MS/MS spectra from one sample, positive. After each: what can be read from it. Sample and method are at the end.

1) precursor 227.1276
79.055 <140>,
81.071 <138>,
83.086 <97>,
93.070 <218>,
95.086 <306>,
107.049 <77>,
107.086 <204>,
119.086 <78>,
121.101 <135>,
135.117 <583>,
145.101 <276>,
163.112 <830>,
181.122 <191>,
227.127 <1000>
Ion C12H19O4+, likely [M+H]+ of C12H18O4; structure open. RT = 137 s.
Annotated peaks: 227.127: precursor; 181.122: C11H17O2+; 163.112: C11H15O+; 145.101: C11H13+; 135.117: C10H15+; 121.101: C9H13+; 119.086: C9H11+; 107.086: C8H11+; 107.049: C7H7O+; 95.086: C7H11+; 93.070: C7H9+; 83.086: C6H11+; 81.071: C6H9+; 79.055: C6H7+

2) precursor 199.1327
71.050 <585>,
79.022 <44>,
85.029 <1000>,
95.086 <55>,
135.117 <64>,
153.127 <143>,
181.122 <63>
Ion C11H19O3+, likely [M+H]+ of C11H18O3; structure open. RT = 140 s.
Annotated peaks: 181.122: C11H17O2+; 153.127: C10H17O+; 135.117: C10H15+; 95.086: C7H11+; 85.029: C4H5O2+; 71.050: C4H7O+

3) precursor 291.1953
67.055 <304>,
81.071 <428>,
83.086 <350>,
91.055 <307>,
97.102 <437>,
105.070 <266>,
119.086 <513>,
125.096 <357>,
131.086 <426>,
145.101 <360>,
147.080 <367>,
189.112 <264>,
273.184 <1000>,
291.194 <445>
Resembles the [M+H-2H2O]+ spectrum of FA 18:2;O3 (m/z 293.2111); the precursor differs by -H2. That gives C18H27O3+. The link is tentative. RT = 142 s.
Annotated peaks: 291.194: precursor; 273.184: C18H25O2+; 147.080: C10H11O+; 145.101: C11H13+; 131.086: C10H11+; 125.096: C8H13O+; 119.086: C9H11+; 105.070: C8H9+; 97.102: C7H13+; 91.055: C7H7+; 83.086: C6H11+; 81.071: C6H9+; 67.055: C5H7+

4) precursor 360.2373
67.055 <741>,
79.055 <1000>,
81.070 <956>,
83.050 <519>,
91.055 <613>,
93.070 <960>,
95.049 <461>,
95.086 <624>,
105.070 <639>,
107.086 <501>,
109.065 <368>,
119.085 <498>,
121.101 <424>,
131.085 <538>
Ion C18H34NO6+, likely [M+NH4]+ of C18H30O6; structure open. RT = 160 s.
Annotated peaks: 131.085: C10H11+; 121.101: C9H13+; 119.085: C9H11+; 109.065: C7H9O+; 107.086: C8H11+; 105.070: C8H9+; 95.086: C7H11+; 95.049: C6H7O+; 93.070: C7H9+; 91.055: C7H7+; 83.050: C5H7O+; 81.070: C6H9+; 79.055: C6H7+; 67.055: C5H7+

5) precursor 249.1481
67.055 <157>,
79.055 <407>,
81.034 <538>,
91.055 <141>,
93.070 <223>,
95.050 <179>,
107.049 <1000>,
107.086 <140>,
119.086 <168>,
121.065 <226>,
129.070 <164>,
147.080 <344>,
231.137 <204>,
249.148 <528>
Composition C15H21O3+; not identified further. RT = 161 s.
Annotated peaks: 249.148: precursor; 231.137: C15H19O2+; 147.080: C10H11O+; 129.070: C10H9+; 121.065: C8H9O+; 119.086: C9H11+; 107.086: C8H11+; 107.049: C7H7O+; 95.050: C6H7O+; 93.070: C7H9+; 91.055: C7H7+; 81.034: C5H5O+; 79.055: C6H7+; 67.055: C5H7+

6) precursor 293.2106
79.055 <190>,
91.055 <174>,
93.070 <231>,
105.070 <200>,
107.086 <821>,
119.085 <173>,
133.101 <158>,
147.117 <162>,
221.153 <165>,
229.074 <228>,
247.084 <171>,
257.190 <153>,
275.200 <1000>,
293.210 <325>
Composition C18H29O3+; not identified further. RT = 177 s.
Annotated peaks: 293.210: precursor; 275.200: C18H27O2+; 257.190: C18H25O+; 221.153: C14H21O2+; 147.117: C11H15+; 133.101: C10H13+; 119.085: C9H11+; 107.086: C8H11+; 105.070: C8H9+; 93.070: C7H9+; 91.055: C7H7+; 79.055: C6H7+

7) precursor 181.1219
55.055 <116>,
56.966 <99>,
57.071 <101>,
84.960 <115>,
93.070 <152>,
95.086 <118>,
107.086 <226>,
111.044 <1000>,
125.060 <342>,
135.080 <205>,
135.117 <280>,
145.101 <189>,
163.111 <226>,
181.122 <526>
Composition C11H17O2+; not identified further. RT = 177 s.
Annotated peaks: 181.122: precursor; 163.111: C11H15O+; 145.101: C11H13+; 135.117: C10H15+; 135.080: C9H11O+; 125.060: C7H9O2+; 111.044: C6H7O2+; 107.086: C8H11+; 95.086: C7H11+; 93.070: C7H9+; 57.071: C4H9+; 55.055: C4H7+

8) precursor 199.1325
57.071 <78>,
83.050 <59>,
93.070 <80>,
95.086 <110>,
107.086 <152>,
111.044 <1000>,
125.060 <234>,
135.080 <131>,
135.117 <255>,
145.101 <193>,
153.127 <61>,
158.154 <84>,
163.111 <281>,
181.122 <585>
Composition C11H19O3+; not identified further. RT = 178 s.
Annotated peaks: 181.122: C11H17O2+; 163.111: C11H15O+; 153.127: C10H17O+; 145.101: C11H13+; 135.117: C10H15+; 135.080: C9H11O+; 125.060: C7H9O2+; 111.044: C6H7O2+; 107.086: C8H11+; 95.086: C7H11+; 93.070: C7H9+; 83.050: C5H7O+; 57.071: C4H9+

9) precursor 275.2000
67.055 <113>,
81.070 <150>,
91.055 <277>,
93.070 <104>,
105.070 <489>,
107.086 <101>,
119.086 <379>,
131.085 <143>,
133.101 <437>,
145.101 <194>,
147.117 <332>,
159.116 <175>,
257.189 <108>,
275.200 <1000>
Composition C18H27O2+; not identified further. Likely class: Fatty Acyls. RT = 179 s.
Annotated peaks: 275.200: precursor; 257.189: C18H25O+; 159.116: C12H15+; 147.117: C11H15+; 145.101: C11H13+; 133.101: C10H13+; 131.085: C10H11+; 119.086: C9H11+; 107.086: C8H11+; 105.070: C8H9+; 93.070: C7H9+; 91.055: C7H7+; 81.070: C6H9+; 67.055: C5H7+

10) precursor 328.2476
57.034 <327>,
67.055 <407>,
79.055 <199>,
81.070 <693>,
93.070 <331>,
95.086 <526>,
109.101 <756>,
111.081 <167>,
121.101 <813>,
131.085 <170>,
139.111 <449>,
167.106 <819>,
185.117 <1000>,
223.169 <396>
Ion C18H34NO4+, likely [M+NH4]+ of C18H30O4; structure open. RT = 180 s.
Annotated peaks: 223.169: C14H23O2+; 185.117: C10H17O3+; 167.106: C10H15O2+; 139.111: C9H15O+; 131.085: C10H11+; 121.101: C9H13+; 111.081: C7H11O+; 109.101: C8H13+; 95.086: C7H11+; 93.070: C7H9+; 81.070: C6H9+; 79.055: C6H7+; 67.055: C5H7+; 57.034: C3H5O+

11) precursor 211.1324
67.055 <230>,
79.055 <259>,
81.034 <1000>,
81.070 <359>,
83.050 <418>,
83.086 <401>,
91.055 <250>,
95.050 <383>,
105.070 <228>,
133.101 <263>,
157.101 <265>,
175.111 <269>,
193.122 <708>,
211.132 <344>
Composition C12H19O3+; not identified further. RT = 183 s.
Annotated peaks: 211.132: precursor; 193.122: C12H17O2+; 175.111: C12H15O+; 157.101: C12H13+; 133.101: C10H13+; 105.070: C8H9+; 95.050: C6H7O+; 91.055: C7H7+; 83.086: C6H11+; 83.050: C5H7O+; 81.070: C6H9+; 81.034: C5H5O+; 79.055: C6H7+; 67.055: C5H7+

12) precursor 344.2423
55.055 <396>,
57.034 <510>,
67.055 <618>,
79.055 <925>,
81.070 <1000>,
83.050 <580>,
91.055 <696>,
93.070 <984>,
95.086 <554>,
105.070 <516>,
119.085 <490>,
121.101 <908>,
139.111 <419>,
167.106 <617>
Ion C18H34NO5+, likely [M+NH4]+ of C18H30O5; structure open. RT = 188 s.
Annotated peaks: 167.106: C10H15O2+; 139.111: C9H15O+; 121.101: C9H13+; 119.085: C9H11+; 105.070: C8H9+; 95.086: C7H11+; 93.070: C7H9+; 91.055: C7H7+; 83.050: C5H7O+; 81.070: C6H9+; 79.055: C6H7+; 67.055: C5H7+; 57.034: C3H5O+; 55.055: C4H7+

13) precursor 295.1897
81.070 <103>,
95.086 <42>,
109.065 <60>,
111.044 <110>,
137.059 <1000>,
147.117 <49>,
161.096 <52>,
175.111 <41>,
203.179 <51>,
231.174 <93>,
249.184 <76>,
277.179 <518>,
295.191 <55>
Ion C17H27O4+, likely [M+H]+ of C17H26O4; structure open. RT = 197 s.
Annotated peaks: 295.191: precursor; 277.179: C17H25O3+; 249.184: C16H25O2+; 231.174: C16H23O+; 203.179: C15H23+; 175.111: C12H15O+; 161.096: C11H13O+; 147.117: C11H15+; 137.059: C8H9O2+; 111.044: C6H7O2+; 109.065: C7H9O+; 95.086: C7H11+; 81.070: C6H9+

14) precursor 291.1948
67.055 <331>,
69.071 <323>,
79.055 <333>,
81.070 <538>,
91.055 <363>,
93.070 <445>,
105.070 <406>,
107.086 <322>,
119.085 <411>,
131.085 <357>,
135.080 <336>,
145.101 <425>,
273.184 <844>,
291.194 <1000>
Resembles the [M+H-2H2O]+ spectrum of FA 18:2;O3 (m/z 293.2111); the precursor differs by -H2. That gives C18H27O3+. The scaffold is a hypothesis. RT = 197 s.
Annotated peaks: 291.194: precursor; 273.184: C18H25O2+; 145.101: C11H13+; 135.080: C9H11O+; 131.085: C10H11+; 119.085: C9H11+; 107.086: C8H11+; 105.070: C8H9+; 93.070: C7H9+; 91.055: C7H7+; 81.070: C6H9+; 79.055: C6H7+; 69.071: C5H9+; 67.055: C5H7+

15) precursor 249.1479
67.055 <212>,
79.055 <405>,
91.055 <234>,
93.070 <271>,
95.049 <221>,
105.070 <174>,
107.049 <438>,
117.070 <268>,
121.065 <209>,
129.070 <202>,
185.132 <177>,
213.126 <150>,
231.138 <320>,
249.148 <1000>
Composition C15H21O3+; not identified further. RT = 198 s.
Annotated peaks: 249.148: precursor; 231.138: C15H19O2+; 213.126: C15H17O+; 185.132: C14H17+; 129.070: C10H9+; 121.065: C8H9O+; 117.070: C9H9+; 107.049: C7H7O+; 105.070: C8H9+; 95.049: C6H7O+; 93.070: C7H9+; 91.055: C7H7+; 79.055: C6H7+; 67.055: C5H7+

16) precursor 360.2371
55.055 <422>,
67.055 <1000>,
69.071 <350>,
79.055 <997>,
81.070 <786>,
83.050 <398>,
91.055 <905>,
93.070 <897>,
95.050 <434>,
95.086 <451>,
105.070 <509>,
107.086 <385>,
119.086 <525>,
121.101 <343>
Ion C18H34NO6+, likely [M+NH4]+ of C18H30O6; structure open. RT = 202 s.
Annotated peaks: 121.101: C9H13+; 119.086: C9H11+; 107.086: C8H11+; 105.070: C8H9+; 95.086: C7H11+; 95.050: C6H7O+; 93.070: C7H9+; 91.055: C7H7+; 83.050: C5H7O+; 81.070: C6H9+; 79.055: C6H7+; 69.071: C5H9+; 67.055: C5H7+; 55.055: C4H7+

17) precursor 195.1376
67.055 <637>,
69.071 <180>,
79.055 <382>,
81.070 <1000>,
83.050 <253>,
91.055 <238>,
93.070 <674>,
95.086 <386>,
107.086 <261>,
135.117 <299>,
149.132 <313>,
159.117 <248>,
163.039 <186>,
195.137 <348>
Composition C12H19O2+; not identified further. RT = 203 s.
Annotated peaks: 195.137: precursor; 159.117: C12H15+; 149.132: C11H17+; 135.117: C10H15+; 107.086: C8H11+; 95.086: C7H11+; 93.070: C7H9+; 91.055: C7H7+; 83.050: C5H7O+; 81.070: C6H9+; 79.055: C6H7+; 69.071: C5H9+; 67.055: C5H7+

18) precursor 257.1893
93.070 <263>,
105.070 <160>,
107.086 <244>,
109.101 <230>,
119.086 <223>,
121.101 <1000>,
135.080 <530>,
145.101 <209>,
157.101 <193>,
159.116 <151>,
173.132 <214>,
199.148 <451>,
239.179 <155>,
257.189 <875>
Composition C18H25O+; not identified further. Likely class: Prenol lipids. RT = 206 s.
Annotated peaks: 257.189: precursor; 239.179: C18H23+; 199.148: C15H19+; 173.132: C13H17+; 159.116: C12H15+; 157.101: C12H13+; 145.101: C11H13+; 135.080: C9H11O+; 121.101: C9H13+; 119.086: C9H11+; 109.101: C8H13+; 107.086: C8H11+; 105.070: C8H9+; 93.070: C7H9+

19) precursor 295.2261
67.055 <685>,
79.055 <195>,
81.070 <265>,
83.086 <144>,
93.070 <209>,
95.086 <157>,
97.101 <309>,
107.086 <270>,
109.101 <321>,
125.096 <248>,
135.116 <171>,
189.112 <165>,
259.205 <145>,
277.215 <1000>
Composition C18H31O3+; not identified further. RT = 209 s.
Annotated peaks: 277.215: C18H29O2+; 259.205: C18H27O+; 135.116: C10H15+; 125.096: C8H13O+; 109.101: C8H13+; 107.086: C8H11+; 97.101: C7H13+; 95.086: C7H11+; 93.070: C7H9+; 83.086: C6H11+; 81.070: C6H9+; 79.055: C6H7+; 67.055: C5H7+

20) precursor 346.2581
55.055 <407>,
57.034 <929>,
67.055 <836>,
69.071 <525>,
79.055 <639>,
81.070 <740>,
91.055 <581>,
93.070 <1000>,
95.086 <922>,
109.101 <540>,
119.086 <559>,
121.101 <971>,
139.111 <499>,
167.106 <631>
Ion C18H36NO5+, likely [M+NH4]+ of C18H32O5; structure open. RT = 215 s.
Annotated peaks: 167.106: C10H15O2+; 139.111: C9H15O+; 121.101: C9H13+; 119.086: C9H11+; 109.101: C8H13+; 95.086: C7H11+; 93.070: C7H9+; 91.055: C7H7+; 81.070: C6H9+; 79.055: C6H7+; 69.071: C5H9+; 67.055: C5H7+; 57.034: C3H5O+; 55.055: C4H7+

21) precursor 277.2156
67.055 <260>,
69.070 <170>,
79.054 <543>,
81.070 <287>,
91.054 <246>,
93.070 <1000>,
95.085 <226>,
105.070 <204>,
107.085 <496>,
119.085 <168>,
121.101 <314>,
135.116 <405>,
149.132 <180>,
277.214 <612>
Composition C18H29O2+; not identified further. RT = 220 s.
Annotated peaks: 277.214: precursor; 149.132: C11H17+; 135.116: C10H15+; 121.101: C9H13+; 119.085: C9H11+; 107.085: C8H11+; 105.070: C8H9+; 95.085: C7H11+; 93.070: C7H9+; 91.054: C7H7+; 81.070: C6H9+; 79.054: C6H7+; 69.070: C5H9+; 67.055: C5H7+

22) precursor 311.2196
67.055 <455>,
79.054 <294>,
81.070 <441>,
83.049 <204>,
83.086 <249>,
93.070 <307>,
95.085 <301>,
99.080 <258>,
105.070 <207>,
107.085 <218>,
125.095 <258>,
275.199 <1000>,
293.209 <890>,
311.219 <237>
Composition C18H31O4+; not identified further. RT = 221 s.
Annotated peaks: 311.219: precursor; 293.209: C18H29O3+; 275.199: C18H27O2+; 125.095: C8H13O+; 107.085: C8H11+; 105.070: C8H9+; 99.080: C6H11O+; 95.085: C7H11+; 93.070: C7H9+; 83.086: C6H11+; 83.049: C5H7O+; 81.070: C6H9+; 79.054: C6H7+; 67.055: C5H7+

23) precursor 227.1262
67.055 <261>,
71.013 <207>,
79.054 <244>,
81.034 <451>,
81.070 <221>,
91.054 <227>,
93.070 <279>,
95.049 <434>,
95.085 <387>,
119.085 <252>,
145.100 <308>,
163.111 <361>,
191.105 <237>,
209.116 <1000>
Ion C12H19O4+, likely [M+H]+ of C12H18O4; structure open. RT = 222 s.
Annotated peaks: 209.116: C12H17O3+; 191.105: C12H15O2+; 163.111: C11H15O+; 145.100: C11H13+; 119.085: C9H11+; 95.085: C7H11+; 95.049: C6H7O+; 93.070: C7H9+; 91.054: C7H7+; 81.070: C6H9+; 81.034: C5H5O+; 79.054: C6H7+; 71.013: C3H3O2+; 67.055: C5H7+

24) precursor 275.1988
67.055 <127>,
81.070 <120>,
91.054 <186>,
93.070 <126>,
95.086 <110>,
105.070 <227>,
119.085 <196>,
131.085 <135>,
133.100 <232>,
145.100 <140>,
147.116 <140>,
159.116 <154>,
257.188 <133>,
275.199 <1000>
Composition C18H27O2+; not identified further. Likely class: Fatty Acyls. Possibly an in-source product of scan 22. RT = 223 s.
Annotated peaks: 275.199: precursor; 257.188: C18H25O+; 159.116: C12H15+; 147.116: C11H15+; 145.100: C11H13+; 133.100: C10H13+; 131.085: C10H11+; 119.085: C9H11+; 105.070: C8H9+; 95.086: C7H11+; 93.070: C7H9+; 91.054: C7H7+; 81.070: C6H9+; 67.055: C5H7+

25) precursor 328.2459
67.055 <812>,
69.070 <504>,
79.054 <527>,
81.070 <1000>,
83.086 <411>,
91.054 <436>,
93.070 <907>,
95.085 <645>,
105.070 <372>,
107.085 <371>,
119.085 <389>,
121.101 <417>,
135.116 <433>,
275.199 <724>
Ion C18H34NO4+, likely [M+NH4]+ of C18H30O4; structure open. RT = 223 s.
Annotated peaks: 275.199: C18H27O2+; 135.116: C10H15+; 121.101: C9H13+; 119.085: C9H11+; 107.085: C8H11+; 105.070: C8H9+; 95.085: C7H11+; 93.070: C7H9+; 91.054: C7H7+; 83.086: C6H11+; 81.070: C6H9+; 79.054: C6H7+; 69.070: C5H9+; 67.055: C5H7+

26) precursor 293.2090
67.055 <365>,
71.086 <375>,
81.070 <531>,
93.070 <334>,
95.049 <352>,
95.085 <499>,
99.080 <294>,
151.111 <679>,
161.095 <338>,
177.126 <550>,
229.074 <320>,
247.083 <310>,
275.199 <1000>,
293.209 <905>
Composition C18H29O3+; not identified further. Co-elutes with scan 22, which gives this ion as a fragment: possibly formed in the source. RT = 223 s.
Annotated peaks: 293.209: precursor; 275.199: C18H27O2+; 177.126: C12H17O+; 161.095: C11H13O+; 151.111: C10H15O+; 99.080: C6H11O+; 95.085: C7H11+; 95.049: C6H7O+; 93.070: C7H9+; 81.070: C6H9+; 71.086: C5H11+; 67.055: C5H7+

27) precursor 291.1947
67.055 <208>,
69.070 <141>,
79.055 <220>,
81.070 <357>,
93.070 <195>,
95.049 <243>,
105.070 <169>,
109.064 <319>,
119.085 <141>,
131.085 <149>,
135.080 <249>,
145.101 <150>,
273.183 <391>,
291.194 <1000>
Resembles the [M+H-H2O]+ spectrum of FA 18:3;O2 (m/z 293.2111); the precursor differs by -H2. That gives C18H27O3+. Treat the relationship as a lead only. RT = 224 s.
Annotated peaks: 291.194: precursor; 273.183: C18H25O2+; 145.101: C11H13+; 135.080: C9H11O+; 131.085: C10H11+; 119.085: C9H11+; 109.064: C7H9O+; 105.070: C8H9+; 95.049: C6H7O+; 93.070: C7H9+; 81.070: C6H9+; 79.055: C6H7+; 69.070: C5H9+; 67.055: C5H7+

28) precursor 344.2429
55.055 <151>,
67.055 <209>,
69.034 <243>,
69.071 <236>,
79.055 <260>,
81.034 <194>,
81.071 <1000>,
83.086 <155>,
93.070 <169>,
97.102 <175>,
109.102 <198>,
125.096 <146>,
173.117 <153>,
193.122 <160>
Ion C18H34NO5+, likely [M+NH4]+ of C18H30O5; structure open. RT = 230 s.
Annotated peaks: 173.117: C9H17O3+; 125.096: C8H13O+; 109.102: C8H13+; 97.102: C7H13+; 93.070: C7H9+; 83.086: C6H11+; 81.071: C6H9+; 81.034: C5H5O+; 79.055: C6H7+; 69.071: C5H9+; 69.034: C4H5O+; 67.055: C5H7+; 55.055: C4H7+

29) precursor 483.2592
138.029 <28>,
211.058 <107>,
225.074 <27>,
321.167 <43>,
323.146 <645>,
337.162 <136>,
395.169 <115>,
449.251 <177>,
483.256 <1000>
Unknown. RT = 236 s

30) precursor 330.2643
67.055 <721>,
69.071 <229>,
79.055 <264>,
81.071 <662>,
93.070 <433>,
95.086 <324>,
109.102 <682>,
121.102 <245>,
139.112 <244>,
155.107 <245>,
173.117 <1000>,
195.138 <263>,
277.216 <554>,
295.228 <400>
Ion C18H36NO4+, likely [M+NH4]+ of C18H32O4; structure open. RT = 239 s.
Annotated peaks: 295.228: C18H31O3+; 277.216: C18H29O2+; 173.117: C9H17O3+; 155.107: C9H15O2+; 139.112: C9H15O+; 121.102: C9H13+; 109.102: C8H13+; 95.086: C7H11+; 93.070: C7H9+; 81.071: C6H9+; 79.055: C6H7+; 69.071: C5H9+; 67.055: C5H7+

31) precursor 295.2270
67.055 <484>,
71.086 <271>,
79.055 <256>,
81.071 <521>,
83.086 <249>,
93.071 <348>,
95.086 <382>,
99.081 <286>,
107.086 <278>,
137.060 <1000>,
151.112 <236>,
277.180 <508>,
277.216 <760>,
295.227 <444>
Composition C18H31O3+; not identified further. RT = 239 s.
Annotated peaks: 295.227: precursor; 277.216: C18H29O2+; 151.112: C10H15O+; 137.060: C8H9O2+; 107.086: C8H11+; 99.081: C6H11O+; 95.086: C7H11+; 93.071: C7H9+; 83.086: C6H11+; 81.071: C6H9+; 79.055: C6H7+; 71.086: C5H11+; 67.055: C5H7+

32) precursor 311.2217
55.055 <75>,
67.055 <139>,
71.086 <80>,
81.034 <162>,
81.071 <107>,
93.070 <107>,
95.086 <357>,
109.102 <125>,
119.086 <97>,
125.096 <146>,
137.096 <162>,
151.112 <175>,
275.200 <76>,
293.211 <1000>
Composition C18H31O4+; not identified further. RT = 243 s.
Annotated peaks: 293.211: C18H29O3+; 275.200: C18H27O2+; 151.112: C10H15O+; 137.096: C9H13O+; 125.096: C8H13O+; 119.086: C9H11+; 109.102: C8H13+; 95.086: C7H11+; 93.070: C7H9+; 81.071: C6H9+; 81.034: C5H5O+; 71.086: C5H11+; 67.055: C5H7+; 55.055: C4H7+

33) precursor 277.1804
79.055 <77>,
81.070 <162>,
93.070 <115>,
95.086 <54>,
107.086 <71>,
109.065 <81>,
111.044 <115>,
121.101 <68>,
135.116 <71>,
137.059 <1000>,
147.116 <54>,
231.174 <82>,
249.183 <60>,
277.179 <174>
Composition C17H25O3+; not identified further. RT = 248 s.
Annotated peaks: 277.179: precursor; 249.183: C16H25O2+; 231.174: C16H23O+; 147.116: C11H15+; 137.059: C8H9O2+; 135.116: C10H15+; 121.101: C9H13+; 111.044: C6H7O2+; 109.065: C7H9O+; 107.086: C8H11+; 95.086: C7H11+; 93.070: C7H9+; 81.070: C6H9+; 79.055: C6H7+

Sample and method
Organism: Ficus exasperata
Mass spectrometer: Q Exactive
Preparation in this study: Leaves extracted with 100% ethyl acetate, C18 solid phase extraction, reverse phase C18 LC-MS on Q Exactive, positive electrospray ionization.
Study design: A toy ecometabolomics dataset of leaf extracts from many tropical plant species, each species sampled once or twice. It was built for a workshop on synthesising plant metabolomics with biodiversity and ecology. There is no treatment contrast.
Material: leaves
Extract: ethyl acetate (100%)
Method: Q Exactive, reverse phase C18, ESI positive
Study: sdiv ecometabolomics toydataset
